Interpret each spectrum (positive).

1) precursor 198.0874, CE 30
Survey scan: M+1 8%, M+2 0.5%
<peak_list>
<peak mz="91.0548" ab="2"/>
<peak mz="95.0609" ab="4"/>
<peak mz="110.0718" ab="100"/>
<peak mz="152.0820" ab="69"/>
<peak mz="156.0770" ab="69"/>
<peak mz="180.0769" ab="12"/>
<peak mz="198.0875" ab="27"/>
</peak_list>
[M+H]+, C8H11N3O3, [nH]1cncc1CC(NC(C)=O)C(=O)O, N-Acetylhistidine [level 2]. RT = 581 s.
Peak assignments: 95.0609 C5H7N2+ | 110.0718 C5H8N3+ histidine immonium | 152.0820 C7H10N3O+ loss of CH2O2 | 156.0770 C6H10N3O2+ loss of C2H2O | 180.0769 C8H10N3O2+ loss of H2O | 198.0875 precursor

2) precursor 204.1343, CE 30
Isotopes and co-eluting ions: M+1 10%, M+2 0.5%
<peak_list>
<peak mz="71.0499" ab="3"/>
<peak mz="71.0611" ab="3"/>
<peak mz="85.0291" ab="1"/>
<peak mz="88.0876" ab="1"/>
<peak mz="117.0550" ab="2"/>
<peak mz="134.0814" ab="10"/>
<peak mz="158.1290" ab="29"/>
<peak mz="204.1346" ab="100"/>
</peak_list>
Likely formula C8H17N3O3 ([M+H]+, ion C8H18N3O3+). (p = 0.97). RT = 583 s.
Chance of each structure for C8H17N3O3 [M+H]+: CN=C(NC)NCCCC(O)C(=O)O (in silico) (22%) | other (78%)
Peak assignments: 71.0499 C4H7O+ | 71.0611 C3H7N2+ | 117.0550 C5H9O3+ loss of C3H9N3 | 134.0814 C5H12NO3+ loss of C3H6N2 | 158.1290 C7H16N3O+ loss of CH2O2 | 204.1346 precursor

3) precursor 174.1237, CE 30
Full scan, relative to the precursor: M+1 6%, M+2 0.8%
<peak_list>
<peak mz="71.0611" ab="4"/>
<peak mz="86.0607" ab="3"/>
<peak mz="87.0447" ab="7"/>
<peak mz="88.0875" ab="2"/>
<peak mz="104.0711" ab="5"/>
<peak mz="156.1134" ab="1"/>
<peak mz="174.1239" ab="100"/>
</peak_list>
Likely formula C7H15N3O2 ([M+H]+, ion C7H16N3O2+). (p = 0.92). RT = 583 s.
Chance of each structure for C7H15N3O2 [M+H]+: 4-[[amino(dimethylamino)methylidene]amino]butanoic acid, CN(C)C(N)=NCCCC(=O)O (14%) | other (86%)
Peak assignments: 71.0611 C3H7N2+ | 86.0607 C4H8NO+ loss of C3H8N2O | 87.0447 C4H7O2+ loss of C3H9N3 | 88.0875 C3H10N3+ loss of C4H6O2 | 104.0711 C4H10NO2+ loss of C3H6N2 | 156.1134 C7H14N3O+ loss of H2O | 174.1239 precursor

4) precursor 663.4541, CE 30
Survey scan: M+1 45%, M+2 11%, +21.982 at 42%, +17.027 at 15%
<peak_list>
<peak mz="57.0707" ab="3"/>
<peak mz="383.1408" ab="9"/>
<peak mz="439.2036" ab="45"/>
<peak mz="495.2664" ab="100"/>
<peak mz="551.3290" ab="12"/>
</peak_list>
Unassigned. RT = 585 s

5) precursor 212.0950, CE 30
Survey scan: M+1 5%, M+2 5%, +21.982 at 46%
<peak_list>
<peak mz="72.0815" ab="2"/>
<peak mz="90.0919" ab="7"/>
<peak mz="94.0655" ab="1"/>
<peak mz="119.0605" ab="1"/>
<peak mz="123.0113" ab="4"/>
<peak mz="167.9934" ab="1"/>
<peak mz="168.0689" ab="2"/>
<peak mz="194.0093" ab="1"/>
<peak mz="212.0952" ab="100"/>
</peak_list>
The ion is C7H18NO4S+. (p = 1.00). RT = 587 s.
Peak assignments: 72.0815 C4H10N+ | 90.0919 C4H12NO+ | 94.0655 C6H8N+ | 123.0113 C3H7O3S+ loss of C4H11NO | 168.0689 C5H14NO3S+ loss of C2H4O | 212.0952 precursor

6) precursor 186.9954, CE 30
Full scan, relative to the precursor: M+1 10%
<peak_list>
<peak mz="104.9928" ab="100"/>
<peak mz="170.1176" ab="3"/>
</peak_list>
Unknown. RT = 591 s

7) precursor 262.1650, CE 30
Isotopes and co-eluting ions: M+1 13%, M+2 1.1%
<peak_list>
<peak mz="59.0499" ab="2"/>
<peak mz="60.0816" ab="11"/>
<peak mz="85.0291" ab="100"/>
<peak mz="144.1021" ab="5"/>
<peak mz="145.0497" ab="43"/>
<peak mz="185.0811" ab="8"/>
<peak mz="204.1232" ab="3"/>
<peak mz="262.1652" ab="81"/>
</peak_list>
acylcarnitine; CAR 5:0;O; C12H23NO5; [M+H]+. RT = 592 s.
Peak assignments: 60.0816 C3H10N+ | 85.0291 C4H5O2+ | 144.1021 C7H14NO2+ | 145.0497 C6H9O4+ | 185.0811 C9H13O4+ loss of C3H11NO | 262.1652 precursor

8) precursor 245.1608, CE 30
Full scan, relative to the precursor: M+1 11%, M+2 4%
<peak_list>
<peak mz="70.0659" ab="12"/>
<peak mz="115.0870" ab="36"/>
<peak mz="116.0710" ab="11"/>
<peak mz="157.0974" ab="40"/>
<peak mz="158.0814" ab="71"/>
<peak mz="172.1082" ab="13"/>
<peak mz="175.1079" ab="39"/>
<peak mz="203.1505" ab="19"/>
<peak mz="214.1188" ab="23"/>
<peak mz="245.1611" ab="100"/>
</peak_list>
Likely formula C10H20N4O3 ([M+H]+, ion C10H21N4O3+). (p = 0.99). RT = 593 s.
Chance of each structure for C10H20N4O3 [M+H]+: CN=C(NC)NCCCC(NC(C)=O)C(=O)O (in silico) (23%) | other (77%)
Peak assignments: 70.0659 C4H8N+ | 115.0870 C5H11N2O+ | 116.0710 C5H10NO2+ | 157.0974 C7H13N2O2+ loss of C3H8N2O | 158.0814 C7H12NO3+ loss of C3H9N3 | 172.1082 C7H14N3O2+ loss of C3H7NO | 175.1079 C7H15N2O3+ loss of C3H6N2 | 203.1505 C8H19N4O2+ loss of C2H2O | 214.1188 C9H16N3O3+ loss of CH5N | 245.1611 precursor

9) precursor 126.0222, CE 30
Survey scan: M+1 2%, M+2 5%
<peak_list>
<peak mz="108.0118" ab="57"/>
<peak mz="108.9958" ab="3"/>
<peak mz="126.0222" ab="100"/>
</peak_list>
The ion is C2H8NO3S+. May be an in-source fragment. (p = 0.97). RT = 605 s.
Peak assignments: 108.0118 C2H6NO2S+ loss of H2O | 108.9958 C2H5O3S+ loss of NH3 | 126.0222 precursor

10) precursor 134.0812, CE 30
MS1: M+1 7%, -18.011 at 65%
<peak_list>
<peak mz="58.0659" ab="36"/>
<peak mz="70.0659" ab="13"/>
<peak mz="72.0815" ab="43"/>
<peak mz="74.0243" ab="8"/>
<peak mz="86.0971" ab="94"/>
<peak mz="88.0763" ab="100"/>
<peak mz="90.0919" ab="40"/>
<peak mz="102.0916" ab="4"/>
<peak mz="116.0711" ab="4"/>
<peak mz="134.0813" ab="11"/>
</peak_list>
Likely formula C5H11NO3 ([M+H]+, ion C5H12NO3+). Likely class: Carboxylic acids and derivatives. (p = 0.95). RT = 605 s.
Peak assignments: 58.0659 C3H8N+ loss of C2H4O3 | 70.0659 C4H8N+ loss of CH2O2 + H2O | 72.0815 C4H10N+ loss of CH2O3 | 74.0243 C2H4NO2+ loss of C3H8O | 88.0763 C4H10NO+ loss of CH2O2 | 90.0919 C4H12NO+ loss of CO2 | 116.0711 C5H10NO2+ loss of H2O | 134.0813 precursor

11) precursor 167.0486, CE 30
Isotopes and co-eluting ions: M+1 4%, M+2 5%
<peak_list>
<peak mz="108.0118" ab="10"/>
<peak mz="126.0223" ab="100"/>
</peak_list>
The ion is C4H11N2O3S+. Likely class: Organic sulfonic acids and derivatives. (p = 0.99). RT = 606 s.
Peak assignments: 108.0118 C2H6NO2S+ loss of C2H5NO | 126.0223 C2H8NO3S+ loss of C2H3N

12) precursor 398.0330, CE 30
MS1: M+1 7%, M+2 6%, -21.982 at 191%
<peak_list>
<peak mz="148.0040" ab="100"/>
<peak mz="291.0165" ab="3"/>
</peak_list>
Not annotated. RT = 607 s

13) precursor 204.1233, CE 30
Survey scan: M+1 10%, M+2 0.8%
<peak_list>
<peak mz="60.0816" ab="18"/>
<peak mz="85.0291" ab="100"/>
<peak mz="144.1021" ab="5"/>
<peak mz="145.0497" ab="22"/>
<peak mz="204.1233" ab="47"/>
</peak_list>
The ion is C9H18NO4+. (p = 1.00). RT = 611 s.
Peak assignments: 60.0816 C3H10N+ | 85.0291 C4H5O2+ | 144.1021 C7H14NO2+ loss of C2H4O2 | 145.0497 C6H9O4+ loss of C3H9N | 204.1233 precursor

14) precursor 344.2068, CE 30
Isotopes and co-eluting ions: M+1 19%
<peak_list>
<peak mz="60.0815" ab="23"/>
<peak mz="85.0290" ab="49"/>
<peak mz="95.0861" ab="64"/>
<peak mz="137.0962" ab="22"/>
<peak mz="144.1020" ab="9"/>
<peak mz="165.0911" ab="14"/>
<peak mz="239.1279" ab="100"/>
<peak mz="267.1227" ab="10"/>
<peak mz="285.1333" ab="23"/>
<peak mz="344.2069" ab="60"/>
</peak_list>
acylcarnitine; CAR 10:2;O2; C17H29NO6; [M+H]+. RT = 612 s.
Peak assignments: 60.0815 C3H10N+ | 85.0290 C4H5O2+ | 95.0861 C7H11+ | 137.0962 C9H13O+ | 144.1020 C7H14NO2+ | 165.0911 C10H13O2+ | 239.1279 C13H19O4+ | 267.1227 C14H19O5+ loss of C3H11NO | 285.1333 C14H21O6+ loss of C3H9N | 344.2069 precursor

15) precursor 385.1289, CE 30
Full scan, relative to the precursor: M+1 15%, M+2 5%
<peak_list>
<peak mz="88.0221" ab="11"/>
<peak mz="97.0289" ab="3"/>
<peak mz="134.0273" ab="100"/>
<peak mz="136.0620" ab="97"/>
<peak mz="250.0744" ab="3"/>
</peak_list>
Putatively S-adenosylhomocysteine (C14H20N6O5S, [M+H]+): Nc1ncnc2c1ncn2C1OC(CSCCC(N)C(=O)O)C(O)C1O. RT = 613 s.
Peak assignments: 88.0221 C3H6NS+ | 97.0289 C5H5O2+ | 134.0273 C4H8NO2S+ (*SCCC(N)C(=O)O) | 136.0620 C5H6N5+ protonated adenine | 250.0744 C9H16NO5S+ (*C1OC(CSCCC(N)C(=O)O)C(O)C1O)

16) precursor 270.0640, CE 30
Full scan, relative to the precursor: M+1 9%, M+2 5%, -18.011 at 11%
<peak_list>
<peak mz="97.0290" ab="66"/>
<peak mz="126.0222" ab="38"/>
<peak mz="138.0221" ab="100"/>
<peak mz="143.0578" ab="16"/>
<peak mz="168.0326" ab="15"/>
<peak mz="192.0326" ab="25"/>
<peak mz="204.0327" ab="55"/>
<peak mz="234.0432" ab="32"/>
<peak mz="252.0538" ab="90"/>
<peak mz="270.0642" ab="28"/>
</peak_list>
The ion is C8H16NO7S+. (p = 1.00). RT = 613 s.
Peak assignments: 97.0290 C5H5O2+ | 126.0222 C2H8NO3S+ | 138.0221 C3H8NO3S+ | 168.0326 C4H10NO4S+ | 192.0326 C6H10NO4S+ loss of C2H6O3 | 204.0327 C7H10NO4S+ loss of CH6O3 | 234.0432 C8H12NO5S+ loss of 2 H2O | 252.0538 C8H14NO6S+ loss of H2O | 270.0642 precursor

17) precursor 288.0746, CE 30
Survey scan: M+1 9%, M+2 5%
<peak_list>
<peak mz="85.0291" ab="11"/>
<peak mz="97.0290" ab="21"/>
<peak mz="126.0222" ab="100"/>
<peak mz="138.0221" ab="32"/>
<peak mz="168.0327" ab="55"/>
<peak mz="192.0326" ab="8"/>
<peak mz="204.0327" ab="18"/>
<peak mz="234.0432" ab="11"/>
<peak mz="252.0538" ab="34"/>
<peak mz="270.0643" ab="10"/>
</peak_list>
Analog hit: a known compound | O=S(=O)(O)CCNCC(O)C(O)C(O)CO | [M+H]+ | delta +27.9949 | +CO. 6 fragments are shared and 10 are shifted. So [M+H]+ of C8H17NO8S. The link is tentative. RT = 613 s.
Peak assignments: 97.0290 C5H5O2+ | 126.0222 C2H8NO3S+ | 138.0221 C3H8NO3S+ | 168.0327 C4H10NO4S+ | 192.0326 C6H10NO4S+ loss of C2H8O4 | 204.0327 C7H10NO4S+ loss of CH8O4 | 234.0432 C8H12NO5S+ loss of 3 H2O | 252.0538 C8H14NO6S+ loss of 2 H2O | 270.0643 C8H16NO7S+ loss of H2O

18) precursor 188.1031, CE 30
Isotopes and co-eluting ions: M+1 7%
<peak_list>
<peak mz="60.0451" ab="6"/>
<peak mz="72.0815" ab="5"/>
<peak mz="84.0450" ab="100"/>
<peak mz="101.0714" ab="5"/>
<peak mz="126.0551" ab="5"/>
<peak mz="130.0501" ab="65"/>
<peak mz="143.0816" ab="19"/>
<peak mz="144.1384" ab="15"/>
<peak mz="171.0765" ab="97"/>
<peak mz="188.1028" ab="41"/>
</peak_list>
Likely formula C7H13N3O3 ([M+H]+, ion C7H14N3O3+). (p = 0.95). RT = 614 s.
Chance of each structure for C7H13N3O3 [M+H]+: CC(=N)NC(=O)CCC(N)C(=O)O (in silico) (13%) | CC(=O)NC(CCC(=N)N)C(=O)O (in silico) (5%) | 5-amino-2-(1-aminoethylideneamino)-5-oxopentanoic acid, CC(N)=NC(CCC(N)=O)C(=O)O (5%) | other (77%)
Peak assignments: 60.0451 C2H6NO+ | 72.0815 C4H10N+ | 84.0450 C4H6NO+ | 101.0714 C4H9N2O+ loss of C3H5NO2 | 126.0551 C6H8NO2+ loss of CH6N2O | 130.0501 C5H8NO3+ loss of C2H6N2 | 143.0816 C6H11N2O2+ loss of CH3NO | 171.0765 C7H11N2O3+ loss of NH3 | 188.1028 precursor

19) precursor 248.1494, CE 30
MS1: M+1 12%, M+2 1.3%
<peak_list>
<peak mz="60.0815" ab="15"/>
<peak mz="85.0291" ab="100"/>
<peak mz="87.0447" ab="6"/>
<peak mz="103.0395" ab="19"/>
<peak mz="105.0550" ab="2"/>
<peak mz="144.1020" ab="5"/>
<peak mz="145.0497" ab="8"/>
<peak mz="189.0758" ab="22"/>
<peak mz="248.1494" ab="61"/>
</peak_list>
[M+H]+ of CAR 4:0;O, C11H21NO5; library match, given at the level the spectrum supports. RT = 615 s.
Peak assignments: 60.0815 C3H10N+ | 85.0291 C4H5O2+ | 103.0395 C4H7O3+ | 144.1020 C7H14NO2+ | 189.0758 C8H13O5+ loss of C3H9N | 248.1494 precursor

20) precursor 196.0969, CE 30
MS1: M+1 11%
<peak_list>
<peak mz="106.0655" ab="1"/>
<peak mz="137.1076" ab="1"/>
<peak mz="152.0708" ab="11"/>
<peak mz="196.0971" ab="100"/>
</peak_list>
The ion is C10H14NO3+. (p = 0.98). RT = 616 s.
Peak assignments: 106.0655 C7H8N+ loss of C3H6O3 | 152.0708 C8H10NO2+ loss of C2H4O | 196.0971 precursor

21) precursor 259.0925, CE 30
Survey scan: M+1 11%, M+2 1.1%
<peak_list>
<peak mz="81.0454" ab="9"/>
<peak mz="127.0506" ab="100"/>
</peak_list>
Likely formula C10H14N2O6 ([M+H]+, ion C10H15N2O6+). (p = 0.97). RT = 616 s.
Chance of each structure for C10H14N2O6 [M+H]+: Imidazoleacetic acid riboside, O=C(O)Cc1cn(C2OC(CO)C(O)C2O)cn1 (45%) | other (55%)
Peak assignments: 81.0454 C4H5N2+ | 127.0506 C5H7N2O2+

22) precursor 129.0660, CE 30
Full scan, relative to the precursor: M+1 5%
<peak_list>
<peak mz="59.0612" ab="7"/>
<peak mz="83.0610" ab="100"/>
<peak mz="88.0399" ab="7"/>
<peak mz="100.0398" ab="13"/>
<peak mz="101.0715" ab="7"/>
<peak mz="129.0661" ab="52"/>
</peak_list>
The ion is C5H9N2O2+. (p = 1.00). RT = 617 s.
Peak assignments: 59.0612 C2H7N2+ loss of C3H2O2 | 83.0610 C4H7N2+ loss of CH2O2 | 88.0399 C3H6NO2+ loss of C2H3N | 100.0398 C4H6NO2+ loss of CH3N | 101.0715 C4H9N2O+ loss of CO | 129.0661 precursor

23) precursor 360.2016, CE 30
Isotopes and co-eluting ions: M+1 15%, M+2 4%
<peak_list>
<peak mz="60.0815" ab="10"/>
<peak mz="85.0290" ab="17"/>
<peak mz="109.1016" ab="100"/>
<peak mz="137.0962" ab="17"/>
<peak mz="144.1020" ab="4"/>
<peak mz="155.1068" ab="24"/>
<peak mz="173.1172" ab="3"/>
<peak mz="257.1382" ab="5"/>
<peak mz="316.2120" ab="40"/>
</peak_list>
The ion is C17H30NO7+. Another ion of the same compound would help confirm this. (p = 0.94). RT = 618 s.
Peak assignments: 60.0815 C3H10N+ | 85.0290 C4H5O2+ | 109.1016 C8H13+ | 137.0962 C9H13O+ | 155.1068 C9H15O2+ | 257.1382 C13H21O5+ | 316.2120 C16H30NO5+ loss of CO2

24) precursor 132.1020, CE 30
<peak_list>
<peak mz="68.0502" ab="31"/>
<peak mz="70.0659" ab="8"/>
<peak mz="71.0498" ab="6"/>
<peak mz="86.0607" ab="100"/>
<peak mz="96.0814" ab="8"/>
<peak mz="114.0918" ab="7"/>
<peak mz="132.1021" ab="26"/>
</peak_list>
Likely formula C6H13NO2 ([M+H]+, ion C6H14NO2+). (p = 0.95). RT = 618 s.
Chance of each structure for C6H13NO2 [M+H]+: 2-(2-hydroxyethyl)pyrrolidin-3-ol, OCCC1NCCC1O (24%) | 4-(2-hydroxyethylamino)but-2-en-1-ol, OCC=CCNCCO (7%) | other (69%)
Peak assignments: 68.0502 C4H6N+ loss of C2H8O2 | 70.0659 C4H8N+ loss of C2H6O2 | 71.0498 C4H7O+ loss of C2H7NO | 86.0607 C4H8NO+ loss of C2H6O | 96.0814 C6H10N+ loss of 2 H2O | 114.0918 C6H12NO+ loss of H2O | 132.1021 precursor

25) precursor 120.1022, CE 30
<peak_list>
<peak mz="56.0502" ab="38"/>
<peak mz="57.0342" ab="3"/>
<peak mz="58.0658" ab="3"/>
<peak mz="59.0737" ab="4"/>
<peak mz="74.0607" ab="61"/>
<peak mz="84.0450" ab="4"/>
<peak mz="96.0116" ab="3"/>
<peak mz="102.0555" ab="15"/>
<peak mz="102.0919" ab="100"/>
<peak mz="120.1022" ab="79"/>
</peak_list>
The ion is C5H14NO2+. (p = 0.99). RT = 619 s.
Peak assignments: 56.0502 C3H6N+ loss of C2H8O2 | 74.0607 C3H8NO+ loss of C2H6O | 102.0919 C5H12NO+ loss of H2O | 120.1022 precursor

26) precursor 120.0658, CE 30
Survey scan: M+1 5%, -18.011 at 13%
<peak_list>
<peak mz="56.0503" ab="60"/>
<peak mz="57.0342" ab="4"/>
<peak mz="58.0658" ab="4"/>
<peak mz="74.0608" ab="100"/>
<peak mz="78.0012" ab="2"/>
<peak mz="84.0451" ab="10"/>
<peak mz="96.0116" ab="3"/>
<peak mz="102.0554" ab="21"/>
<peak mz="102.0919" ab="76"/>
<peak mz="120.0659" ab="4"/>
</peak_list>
[M+H]+ of threonine (C4H9NO3); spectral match. CC(O)C(N)C(=O)O. RT = 620 s.
Peak assignments: 56.0503 C3H6N+ loss of CH2O2 + H2O | 57.0342 C3H5O+ loss of CH5NO2 | 58.0658 C3H8N+ loss of CH2O3 | 74.0608 C3H8NO+ loss of CH2O2 | 84.0451 C4H6NO+ loss of 2 H2O | 102.0554 C4H8NO2+ loss of H2O | 120.0659 precursor

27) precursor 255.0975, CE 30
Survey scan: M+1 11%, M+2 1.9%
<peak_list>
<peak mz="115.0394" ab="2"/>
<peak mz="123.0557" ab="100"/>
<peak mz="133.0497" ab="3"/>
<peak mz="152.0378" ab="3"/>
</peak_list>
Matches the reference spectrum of Nicotinamide riboside. Formula C11H15N2O5, ion [M]+, structure NC(=O)c1ccc[n+](C2OC(CO)C(O)C2O)c1. RT = 622 s.
Peak assignments: 115.0394 C5H7O3+ | 123.0557 C6H7N2O+ | 133.0497 C5H9O4+ (*C1OC(CO)C(O)C1O)

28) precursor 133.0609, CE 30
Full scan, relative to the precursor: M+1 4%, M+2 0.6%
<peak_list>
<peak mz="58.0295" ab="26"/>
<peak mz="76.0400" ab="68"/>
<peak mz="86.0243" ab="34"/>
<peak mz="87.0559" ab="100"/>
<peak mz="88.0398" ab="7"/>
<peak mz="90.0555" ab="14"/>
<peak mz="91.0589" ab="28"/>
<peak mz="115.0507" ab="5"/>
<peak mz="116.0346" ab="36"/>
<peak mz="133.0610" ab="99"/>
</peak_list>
Likely formula C4H8N2O3 ([M+H]+, ion C4H9N2O3+). (p = 1.00). RT = 623 s.
Chance of each structure for C4H8N2O3 [M+H]+: Glycyl-glycine, NCC(=O)NCC(=O)O (30%) | 2-(2-aminooxyethenylamino)acetic acid, NOC=CNCC(=O)O (12%) | other (58%)
Peak assignments: 58.0295 C2H4NO+ loss of C2H5NO2 | 76.0400 C2H6NO2+ loss of C2H3NO | 86.0243 C3H4NO2+ loss of CH5NO | 87.0559 C3H7N2O+ loss of CH2O2 | 88.0398 C3H6NO2+ loss of CH3NO | 90.0555 C3H8NO2+ loss of HNCO | 115.0507 C4H7N2O2+ loss of H2O | 116.0346 C4H6NO3+ loss of NH3 | 133.0610 precursor

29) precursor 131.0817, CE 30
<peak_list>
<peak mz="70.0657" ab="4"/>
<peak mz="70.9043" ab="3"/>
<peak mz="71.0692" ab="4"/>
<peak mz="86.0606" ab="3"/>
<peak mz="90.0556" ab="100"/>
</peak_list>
The ion is C5H11N2O2+. Likely class: Carboxylic acids and derivatives. (p = 0.99). RT = 625 s.
Peak assignments: 70.0657 C4H8N+ loss of CH3NO2 | 90.0556 C3H8NO2+ loss of C2H3N

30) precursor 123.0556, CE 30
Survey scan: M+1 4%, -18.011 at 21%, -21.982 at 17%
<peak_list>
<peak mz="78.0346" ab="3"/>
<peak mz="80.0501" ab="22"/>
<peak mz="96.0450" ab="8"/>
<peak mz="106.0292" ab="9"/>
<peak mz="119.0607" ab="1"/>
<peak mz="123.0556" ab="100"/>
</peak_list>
The ion is C6H7N2O+. (p = 1.00). RT = 625 s.
Peak assignments: 78.0346 C5H4N+ loss of CH3NO | 80.0501 C5H6N+ loss of HNCO | 96.0450 C5H6NO+ loss of HCN | 106.0292 C6H4NO+ loss of NH3 | 123.0556 precursor

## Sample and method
Organism or sample type: Mus musculus
Acquired on: Thermo Q Exactive HF-X Orbitrap
Study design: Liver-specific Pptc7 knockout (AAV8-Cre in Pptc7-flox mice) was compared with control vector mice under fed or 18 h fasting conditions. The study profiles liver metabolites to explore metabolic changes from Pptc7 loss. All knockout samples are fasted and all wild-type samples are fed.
Genotype: wild type
Treatment: fed (control)
Material: Liver
Method: HILIC positive mode
Extract: acetonitrile/methanol/water 4/4/2
Study: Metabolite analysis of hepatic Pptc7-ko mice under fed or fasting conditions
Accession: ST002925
